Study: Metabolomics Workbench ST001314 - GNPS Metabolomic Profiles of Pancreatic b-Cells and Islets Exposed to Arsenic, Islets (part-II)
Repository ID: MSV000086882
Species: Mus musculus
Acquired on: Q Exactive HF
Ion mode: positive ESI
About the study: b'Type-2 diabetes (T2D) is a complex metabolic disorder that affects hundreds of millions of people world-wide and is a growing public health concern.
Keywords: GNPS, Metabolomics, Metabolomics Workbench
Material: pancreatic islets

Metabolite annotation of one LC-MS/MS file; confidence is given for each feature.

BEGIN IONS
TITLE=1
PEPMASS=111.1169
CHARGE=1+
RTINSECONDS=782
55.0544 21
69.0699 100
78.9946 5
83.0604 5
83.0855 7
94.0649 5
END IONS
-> Composition C8H15+; not identified further. Confidence 1.00.
Peak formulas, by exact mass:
- 55.0544 C4H7+ (loss of C4H8)
- 69.0699 C5H9+ (loss of C3H6)
- 83.0855 C6H11+ (loss of C2H4)

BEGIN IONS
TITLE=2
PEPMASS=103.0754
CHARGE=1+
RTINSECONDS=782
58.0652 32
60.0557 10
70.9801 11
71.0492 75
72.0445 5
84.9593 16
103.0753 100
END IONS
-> C5H11O2+; most likely C5H10O2 as [M+H]+. No structure assigned. Confidence 0.93.
Chance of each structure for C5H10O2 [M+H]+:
- 44% Methyl isobutyrate, COC(=O)C(C)C
- 9% Methyl butyrate, CCCC(=O)OC
- 47% none of these
Peak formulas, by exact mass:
- 71.0492 C4H7O+ (loss of CH4O)
- 103.0753 C5H11O2+ (precursor)

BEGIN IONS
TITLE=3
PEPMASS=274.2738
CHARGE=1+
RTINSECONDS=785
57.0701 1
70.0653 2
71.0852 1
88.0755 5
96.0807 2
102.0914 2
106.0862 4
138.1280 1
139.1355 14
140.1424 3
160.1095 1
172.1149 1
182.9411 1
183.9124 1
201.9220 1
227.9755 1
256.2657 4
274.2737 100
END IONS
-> Composition C16H36NO2+; not identified further. Confidence 1.00.
Peak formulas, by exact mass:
- 57.0701 C4H9+
- 71.0852 C5H11+
- 274.2737 C16H36NO2+ (precursor)

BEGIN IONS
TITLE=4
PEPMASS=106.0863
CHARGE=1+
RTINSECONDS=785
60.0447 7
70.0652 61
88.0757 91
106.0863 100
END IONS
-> Composition C4H12NO2+; not identified further. Likely class: Organonitrogen compounds. Confidence 1.00.
Peak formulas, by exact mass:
- 60.0447 C2H6NO+ (loss of C2H6O)
- 70.0652 C4H8N+ (loss of 2 H2O)
- 88.0757 C4H10NO+ (loss of H2O)
- 106.0863 C4H12NO2+ (precursor)

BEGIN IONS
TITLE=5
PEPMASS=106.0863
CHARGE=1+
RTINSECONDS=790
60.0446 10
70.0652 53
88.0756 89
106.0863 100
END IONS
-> Diethanolamine, OCCNCCO; C4H11NO2, [M+H]+. No standard was run. Likely class: Organonitrogen compounds. Confidence 0.92.
Chance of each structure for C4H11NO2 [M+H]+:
- 92% Diethanolamine, OCCNCCO
- 8% none of these
Peak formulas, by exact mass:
- 60.0446 C2H6NO+ (loss of C2H6O)
- 70.0652 C4H8N+ (loss of 2 H2O)
- 88.0756 C4H10NO+ (loss of H2O)
- 106.0863 C4H12NO2+ (precursor)

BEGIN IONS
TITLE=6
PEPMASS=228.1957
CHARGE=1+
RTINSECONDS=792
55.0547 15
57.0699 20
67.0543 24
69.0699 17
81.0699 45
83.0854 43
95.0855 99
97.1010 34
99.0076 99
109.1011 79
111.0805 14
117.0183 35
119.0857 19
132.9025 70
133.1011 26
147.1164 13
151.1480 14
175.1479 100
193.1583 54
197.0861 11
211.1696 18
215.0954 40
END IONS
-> Composition C13H26NO2+; not identified further. Likely class: Fatty Acyls. Confidence 1.00.
Peak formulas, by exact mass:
- 55.0547 C4H7+
- 57.0699 C4H9+
- 67.0543 C5H7+
- 69.0699 C5H9+
- 81.0699 C6H9+
- 83.0854 C6H11+
- 95.0855 C7H11+
- 97.1010 C7H13+
- 109.1011 C8H13+
- 111.0805 C7H11O+
- 119.0857 C9H11+
- 133.1011 C10H13+ (loss of C3H13NO2)
- 147.1164 C11H15+ (loss of C2H11NO2)
- 151.1480 C11H19+ (loss of C2H7NO2)
- 175.1479 C13H19+ (loss of 2 H2O + NH3)
- 193.1583 C13H21O+ (loss of H2O + NH3)
- 211.1696 C13H23O2+ (loss of NH3)

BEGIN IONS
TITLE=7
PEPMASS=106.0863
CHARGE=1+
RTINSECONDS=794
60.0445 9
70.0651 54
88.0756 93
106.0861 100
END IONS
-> Composition C4H12NO2+; not identified further. Likely class: Organonitrogen compounds. Confidence 1.00.
Peak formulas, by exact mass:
- 60.0445 C2H6NO+ (loss of C2H6O)
- 70.0651 C4H8N+ (loss of 2 H2O)
- 88.0756 C4H10NO+ (loss of H2O)
- 106.0861 C4H12NO2+ (precursor)

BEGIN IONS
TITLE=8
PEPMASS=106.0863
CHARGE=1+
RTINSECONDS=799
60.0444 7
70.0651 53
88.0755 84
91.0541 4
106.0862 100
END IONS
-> Diethanolamine, OCCNCCO; C4H11NO2, [M+H]+. No standard was run. Likely class: Organonitrogen compounds. Confidence 0.92.
Chance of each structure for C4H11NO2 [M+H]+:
- 92% Diethanolamine, OCCNCCO
- 8% none of these
Peak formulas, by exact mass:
- 60.0444 C2H6NO+ (loss of C2H6O)
- 70.0651 C4H8N+ (loss of 2 H2O)
- 88.0755 C4H10NO+ (loss of H2O)
- 106.0862 C4H12NO2+ (precursor)

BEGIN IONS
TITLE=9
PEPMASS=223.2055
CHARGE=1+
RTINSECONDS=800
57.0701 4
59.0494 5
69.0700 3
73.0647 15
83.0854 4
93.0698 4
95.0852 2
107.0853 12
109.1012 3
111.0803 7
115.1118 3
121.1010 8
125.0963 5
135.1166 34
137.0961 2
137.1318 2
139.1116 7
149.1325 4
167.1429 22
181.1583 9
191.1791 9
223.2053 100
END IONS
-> Composition C15H27O+; not identified further. Confidence 1.00.
Peak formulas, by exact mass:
- 57.0701 C4H9+
- 59.0494 C3H7O+
- 69.0700 C5H9+
- 73.0647 C4H9O+
- 83.0854 C6H11+
- 93.0698 C7H9+
- 95.0852 C7H11+
- 107.0853 C8H11+
- 109.1012 C8H13+
- 111.0803 C7H11O+
- 115.1118 C7H15O+
- 121.1010 C9H13+
- 125.0963 C8H13O+ (loss of C7H14)
- 135.1166 C10H15+ (loss of C5H12O)
- 137.0961 C9H13O+ (loss of C6H14)
- 137.1318 C10H17+ (loss of C5H10O)
- 139.1116 C9H15O+ (loss of C6H12)
- 149.1325 C11H17+ (loss of C4H10O)
- 167.1429 C11H19O+ (loss of C4H8)
- 181.1583 C12H21O+ (loss of C3H6)
- 191.1791 C14H23+ (loss of CH4O)
- 223.2053 C15H27O+ (precursor)

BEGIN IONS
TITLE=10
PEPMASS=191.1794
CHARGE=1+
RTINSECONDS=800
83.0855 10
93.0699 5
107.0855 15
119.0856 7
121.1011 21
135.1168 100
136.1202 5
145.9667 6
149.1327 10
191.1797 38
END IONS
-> Composition C14H23+; not identified further. Confidence 1.00.
Chance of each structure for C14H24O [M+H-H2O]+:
- 4% CC(C)=CC1(O)C2(C)CCC(C2)C1(C)C
- 4% 2-methyl-4-(2,6,6-trimethylcyclohexen-1-yl)but-3-en-2-ol, CC1=C(C=CC(C)(C)O)C(C)(C)CCC1
- 3% 1,2,3,3,5,6-hexamethylbicyclo[2.2.2]oct-5-en-2-ol, CC1=C(C)C2(C)CCC1C(C)(C)C2(C)O
- 89% none of these
Peak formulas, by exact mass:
- 83.0855 C6H11+
- 93.0699 C7H9+ (loss of C7H14)
- 107.0855 C8H11+ (loss of C6H12)
- 119.0856 C9H11+ (loss of C5H12)
- 121.1011 C9H13+ (loss of C5H10)
- 135.1168 C10H15+ (loss of C4H8)
- 149.1327 C11H17+ (loss of C3H6)
- 191.1797 C14H23+ (precursor)

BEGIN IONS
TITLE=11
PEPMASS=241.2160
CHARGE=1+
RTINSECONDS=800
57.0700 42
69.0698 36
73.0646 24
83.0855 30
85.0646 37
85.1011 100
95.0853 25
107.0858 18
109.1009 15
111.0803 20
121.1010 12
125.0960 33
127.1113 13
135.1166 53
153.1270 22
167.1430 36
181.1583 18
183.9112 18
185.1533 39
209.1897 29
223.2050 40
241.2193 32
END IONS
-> C15H29O2+; most likely C15H28O2 as [M+H]+. No structure assigned. Confidence 0.91.
Peak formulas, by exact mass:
- 57.0700 C4H9+
- 69.0698 C5H9+
- 73.0646 C4H9O+
- 83.0855 C6H11+
- 85.0646 C5H9O+
- 85.1011 C6H13+
- 95.0853 C7H11+
- 107.0858 C8H11+
- 109.1009 C8H13+
- 111.0803 C7H11O+
- 121.1010 C9H13+
- 125.0960 C8H13O+
- 127.1113 C8H15O+
- 153.1270 C10H17O+ (loss of C5H12O)
- 167.1430 C11H19O+ (loss of C4H10O)
- 181.1583 C12H21O+ (loss of C3H8O)
- 185.1533 C11H21O2+ (loss of C4H8)
- 209.1897 C14H25O+ (loss of CH4O)
- 223.2050 C15H27O+ (loss of H2O)

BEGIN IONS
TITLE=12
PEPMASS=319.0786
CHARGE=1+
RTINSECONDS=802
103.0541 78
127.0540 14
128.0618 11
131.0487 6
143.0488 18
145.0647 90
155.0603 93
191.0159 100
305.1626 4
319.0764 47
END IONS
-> C20H15O2S+; most likely C20H14O2S as [M+H]+. No structure assigned. Likely class: Naphthalenes. Confidence 0.99.
Chance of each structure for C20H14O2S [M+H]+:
- 24% 2-naphthalen-2-ylsulfonylnaphthalene, O=S(=O)(c1ccc2ccccc2c1)c1ccc2ccccc2c1
- 12% 2-naphthalen-1-ylsulfonylnaphthalene, O=S(=O)(c1ccc2ccccc2c1)c1cccc2ccccc12
- 7% 1-naphthalen-1-ylsulfonylnaphthalene, O=S(=O)(c1cccc2ccccc12)c1cccc2ccccc12
- 57% none of these
Peak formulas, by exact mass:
- 103.0541 C8H7+
- 127.0540 C10H7+
- 128.0618 C10H8+•
- 131.0487 C9H7O+
- 143.0488 C10H7O+
- 145.0647 C10H9O+
- 191.0159 C10H7O2S+
- 319.0764 C20H15O2S+ (precursor)

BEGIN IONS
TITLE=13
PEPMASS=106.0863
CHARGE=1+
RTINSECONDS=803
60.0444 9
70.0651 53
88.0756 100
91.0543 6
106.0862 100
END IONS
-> Composition C4H12NO2+; not identified further. Likely class: Organonitrogen compounds. Confidence 1.00.
Peak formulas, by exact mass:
- 60.0444 C2H6NO+ (loss of C2H6O)
- 70.0651 C4H8N+ (loss of 2 H2O)
- 88.0756 C4H10NO+ (loss of H2O)
- 106.0862 C4H12NO2+ (precursor)

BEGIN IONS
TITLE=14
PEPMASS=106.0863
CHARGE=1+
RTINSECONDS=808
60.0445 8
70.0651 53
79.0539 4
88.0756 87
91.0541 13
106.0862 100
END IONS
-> Composition C4H12NO2+; not identified further. Likely class: Organonitrogen compounds. Possibly formed in the source. Confidence 1.00.
Peak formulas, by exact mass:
- 60.0445 C2H6NO+ (loss of C2H6O)
- 70.0651 C4H8N+ (loss of 2 H2O)
- 88.0756 C4H10NO+ (loss of H2O)
- 106.0862 C4H12NO2+ (precursor)

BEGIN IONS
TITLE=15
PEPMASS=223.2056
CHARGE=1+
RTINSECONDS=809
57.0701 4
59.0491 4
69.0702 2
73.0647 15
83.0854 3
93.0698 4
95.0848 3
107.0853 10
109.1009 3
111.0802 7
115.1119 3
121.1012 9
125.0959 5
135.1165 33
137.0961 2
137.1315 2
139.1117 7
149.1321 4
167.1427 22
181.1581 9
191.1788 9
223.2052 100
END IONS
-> Composition C15H27O+; not identified further. Confidence 1.00.
Peak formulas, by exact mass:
- 57.0701 C4H9+
- 59.0491 C3H7O+
- 69.0702 C5H9+
- 73.0647 C4H9O+
- 83.0854 C6H11+
- 93.0698 C7H9+
- 95.0848 C7H11+
- 107.0853 C8H11+
- 109.1009 C8H13+
- 111.0802 C7H11O+
- 115.1119 C7H15O+
- 121.1012 C9H13+
- 125.0959 C8H13O+ (loss of C7H14)
- 135.1165 C10H15+ (loss of C5H12O)
- 137.0961 C9H13O+ (loss of C6H14)
- 137.1315 C10H17+ (loss of C5H10O)
- 139.1117 C9H15O+ (loss of C6H12)
- 149.1321 C11H17+ (loss of C4H10O)
- 167.1427 C11H19O+ (loss of C4H8)
- 181.1581 C12H21O+ (loss of C3H6)
- 191.1788 C14H23+ (loss of CH4O)
- 223.2052 C15H27O+ (precursor)

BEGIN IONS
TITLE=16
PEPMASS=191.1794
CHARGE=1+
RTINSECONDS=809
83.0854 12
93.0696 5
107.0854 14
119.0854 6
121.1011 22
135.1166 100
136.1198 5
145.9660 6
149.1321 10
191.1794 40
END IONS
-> Composition C14H23+; not identified further. Confidence 1.00.
Peak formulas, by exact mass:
- 83.0854 C6H11+
- 93.0696 C7H9+ (loss of C7H14)
- 107.0854 C8H11+ (loss of C6H12)
- 119.0854 C9H11+ (loss of C5H12)
- 121.1011 C9H13+ (loss of C5H10)
- 135.1166 C10H15+ (loss of C4H8)
- 149.1321 C11H17+ (loss of C3H6)
- 191.1794 C14H23+ (precursor)

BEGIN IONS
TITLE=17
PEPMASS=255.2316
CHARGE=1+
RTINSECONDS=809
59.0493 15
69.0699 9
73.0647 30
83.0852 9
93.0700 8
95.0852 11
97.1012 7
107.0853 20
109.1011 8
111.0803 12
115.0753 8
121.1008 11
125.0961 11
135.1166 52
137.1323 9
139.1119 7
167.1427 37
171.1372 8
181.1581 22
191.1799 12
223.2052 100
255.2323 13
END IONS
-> Composition C16H31O2+; not identified further. Confidence 1.00.
Peak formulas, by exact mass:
- 59.0493 C3H7O+
- 69.0699 C5H9+
- 73.0647 C4H9O+
- 83.0852 C6H11+
- 93.0700 C7H9+
- 95.0852 C7H11+
- 97.1012 C7H13+
- 107.0853 C8H11+
- 109.1011 C8H13+
- 111.0803 C7H11O+
- 115.0753 C6H11O2+
- 121.1008 C9H13+
- 125.0961 C8H13O+
- 135.1166 C10H15+
- 137.1323 C10H17+
- 139.1119 C9H15O+
- 167.1427 C11H19O+ (loss of C5H12O)
- 171.1372 C10H19O2+ (loss of C6H12)
- 181.1581 C12H21O+ (loss of C4H10O)
- 191.1799 C14H23+ (loss of C2H8O2)
- 223.2052 C15H27O+ (loss of CH4O)
- 255.2323 C16H31O2+ (precursor)

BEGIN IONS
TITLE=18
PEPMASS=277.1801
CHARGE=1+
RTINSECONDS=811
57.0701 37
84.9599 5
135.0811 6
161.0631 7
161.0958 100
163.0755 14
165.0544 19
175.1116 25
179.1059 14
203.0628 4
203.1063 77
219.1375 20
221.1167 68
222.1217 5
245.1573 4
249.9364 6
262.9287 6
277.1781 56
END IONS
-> Composition C17H25O3+; not identified further. Confidence 1.00.
Peak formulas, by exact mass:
- 57.0701 C4H9+
- 135.0811 C9H11O+
- 161.0958 C11H13O+
- 163.0755 C10H11O2+
- 165.0544 C9H9O3+
- 175.1116 C12H15O+
- 179.1059 C11H15O2+ (loss of C6H10O)
- 203.1063 C13H15O2+ (loss of C4H10O)
- 219.1375 C14H19O2+ (loss of C3H6O)
- 221.1167 C13H17O3+ (loss of C4H8)
- 277.1781 C17H25O3+ (precursor)

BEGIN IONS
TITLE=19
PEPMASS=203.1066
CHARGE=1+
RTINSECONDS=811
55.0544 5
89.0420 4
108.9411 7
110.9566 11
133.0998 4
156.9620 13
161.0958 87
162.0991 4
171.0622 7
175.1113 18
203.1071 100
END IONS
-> Composition C13H15O2+; not identified further. Confidence 0.99.
Peak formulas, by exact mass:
- 55.0544 C4H7+
- 161.0958 C11H13O+ (loss of C2H2O)
- 175.1113 C12H15O+ (loss of CO)
- 203.1071 C13H15O2+ (precursor)

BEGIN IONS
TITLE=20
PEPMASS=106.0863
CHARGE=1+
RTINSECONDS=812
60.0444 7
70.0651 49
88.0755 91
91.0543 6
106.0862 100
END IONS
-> Composition C4H12NO2+; not identified further. Likely class: Organonitrogen compounds. Possibly formed in the source. Confidence 1.00.
Peak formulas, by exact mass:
- 60.0444 C2H6NO+ (loss of C2H6O)
- 70.0651 C4H8N+ (loss of 2 H2O)
- 88.0755 C4H10NO+ (loss of H2O)
- 106.0862 C4H12NO2+ (precursor)

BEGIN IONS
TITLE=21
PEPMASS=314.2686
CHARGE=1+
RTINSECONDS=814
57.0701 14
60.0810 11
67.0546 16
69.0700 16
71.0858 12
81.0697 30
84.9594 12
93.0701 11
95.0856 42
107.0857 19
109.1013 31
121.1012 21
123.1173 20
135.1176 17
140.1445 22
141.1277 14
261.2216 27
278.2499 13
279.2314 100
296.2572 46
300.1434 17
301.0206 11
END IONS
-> Composition C18H36NO3+; not identified further. Confidence 1.00.
Peak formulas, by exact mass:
- 57.0701 C4H9+
- 67.0546 C5H7+
- 69.0700 C5H9+
- 71.0858 C5H11+
- 81.0697 C6H9+
- 93.0701 C7H9+
- 95.0856 C7H11+
- 107.0857 C8H11+
- 109.1013 C8H13+
- 121.1012 C9H13+
- 123.1173 C9H15+
- 135.1176 C10H15+
- 141.1277 C9H17O+
- 261.2216 C18H29O+ (loss of 2 H2O + NH3)
- 279.2314 C18H31O2+ (loss of H2O + NH3)
- 296.2572 C18H34NO2+ (loss of H2O)

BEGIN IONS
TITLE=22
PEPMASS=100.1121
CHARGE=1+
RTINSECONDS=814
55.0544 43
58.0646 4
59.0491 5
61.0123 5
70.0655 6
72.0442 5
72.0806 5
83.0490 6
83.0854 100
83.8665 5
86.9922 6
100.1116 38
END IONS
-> Composition C6H14N+; not identified further. Likely class: Organonitrogen compounds. Confidence 1.00.
Peak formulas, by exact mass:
- 55.0544 C4H7+ (loss of C2H7N)
- 58.0646 C3H8N+ (loss of C3H6)
- 70.0655 C4H8N+ (loss of C2H6)
- 72.0806 C4H10N+ (loss of C2H4)
- 83.0854 C6H11+ (loss of NH3)
- 100.1116 C6H14N+ (precursor)

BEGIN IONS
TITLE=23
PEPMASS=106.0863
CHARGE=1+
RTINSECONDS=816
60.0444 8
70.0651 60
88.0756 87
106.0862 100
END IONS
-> Diethanolamine, OCCNCCO; C4H11NO2, [M+H]+. No standard was run. Likely class: Organonitrogen compounds. Confidence 0.92.
Chance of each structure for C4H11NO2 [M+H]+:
- 92% Diethanolamine, OCCNCCO
- 8% none of these
Peak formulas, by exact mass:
- 60.0444 C2H6NO+ (loss of C2H6O)
- 70.0651 C4H8N+ (loss of 2 H2O)
- 88.0756 C4H10NO+ (loss of H2O)
- 106.0862 C4H12NO2+ (precursor)

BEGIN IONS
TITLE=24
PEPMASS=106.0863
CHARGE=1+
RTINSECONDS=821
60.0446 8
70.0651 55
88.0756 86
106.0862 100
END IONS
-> Diethanolamine, OCCNCCO; C4H11NO2, [M+H]+. No standard was run. Likely class: Organonitrogen compounds. Confidence 0.92.
Chance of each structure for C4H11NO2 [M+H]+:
- 92% Diethanolamine, OCCNCCO
- 8% none of these
Peak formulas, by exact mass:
- 60.0446 C2H6NO+ (loss of C2H6O)
- 70.0651 C4H8N+ (loss of 2 H2O)
- 88.0756 C4H10NO+ (loss of H2O)
- 106.0862 C4H12NO2+ (precursor)

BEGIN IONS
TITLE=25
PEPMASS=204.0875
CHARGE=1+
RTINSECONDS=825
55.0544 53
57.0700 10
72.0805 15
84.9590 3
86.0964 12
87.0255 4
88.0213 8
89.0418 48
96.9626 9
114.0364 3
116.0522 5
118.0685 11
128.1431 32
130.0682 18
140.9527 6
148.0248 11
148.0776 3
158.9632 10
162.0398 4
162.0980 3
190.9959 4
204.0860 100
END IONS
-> Composition C9H18NS2+; not identified further. Confidence 0.94.
Peak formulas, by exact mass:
- 55.0544 C4H7+
- 57.0700 C4H9+
- 72.0805 C4H10N+
- 86.0964 C5H12N+
- 87.0255 C4H7S+
- 88.0213 C3H6NS+
- 89.0418 C4H9S+
- 114.0364 C5H8NS+ (loss of C4H10S)
- 116.0522 C5H10NS+ (loss of C4H8S)
- 118.0685 C5H12NS+ (loss of C4H6S)
- 128.1431 C8H18N+ (loss of CS2)
- 130.0682 C6H12NS+ (loss of C3H6S)
- 148.0248 C5H10NS2+ (loss of C4H8)
- 162.0398 C6H12NS2+ (loss of C3H6)
- 204.0860 C9H18NS2+ (precursor)
